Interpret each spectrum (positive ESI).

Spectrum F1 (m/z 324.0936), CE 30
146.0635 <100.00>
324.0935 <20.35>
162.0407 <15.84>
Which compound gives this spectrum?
Composition C12H22NO5S2+; not identified further. Class: Organooxygen compounds. RT = 406 s.
Structure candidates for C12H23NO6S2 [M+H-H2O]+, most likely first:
30% 4-(methylthio)butyldesulfoglucosinolate, CSCCCCC(=NO)SC1OC(CO)C(O)C(O)C1O
5% C[S+]([O-])CCCCC(=N)SC1OC(CO)C(O)C(O)C1O
65% other

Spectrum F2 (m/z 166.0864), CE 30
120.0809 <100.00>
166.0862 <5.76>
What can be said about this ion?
C9H12NO2+; most likely C9H11NO2 as [M+H]+. No structure assigned. Class: Carboxylic acids and derivatives. RT = 408 s.
Structure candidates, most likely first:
16% Cinnamic acid, O=C(O)C=Cc1ccccc1 as [M+NH4]+
9% Phenylalanine, NC(Cc1ccccc1)C(=O)O as [M+H]+
75% other

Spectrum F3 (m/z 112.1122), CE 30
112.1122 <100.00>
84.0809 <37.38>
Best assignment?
Composition C7H14N+; not identified further. Possibly formed in the source. RT = 407 s

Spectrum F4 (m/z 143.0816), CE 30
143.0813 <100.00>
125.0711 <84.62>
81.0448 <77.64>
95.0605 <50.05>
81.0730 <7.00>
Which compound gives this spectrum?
C6H11N2O2+; most likely C6H10N2O2 as [M+H]+. No structure assigned. RT = 408 s

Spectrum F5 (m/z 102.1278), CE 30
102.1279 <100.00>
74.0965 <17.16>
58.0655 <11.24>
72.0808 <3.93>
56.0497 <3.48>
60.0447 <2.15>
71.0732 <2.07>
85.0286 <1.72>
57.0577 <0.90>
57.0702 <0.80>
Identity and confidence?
Composition C6H16N+; not identified further. Class: Organonitrogen compounds. RT = 408 s

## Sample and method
Species: Arabidopsis thaliana
Acquired on: Thermo Q Exactive HF hybrid Orbitrap
Method: HILIC amide, positive mode
Material: plant tissue
Study: Arabidopsis Nit1 knockout metabolomics
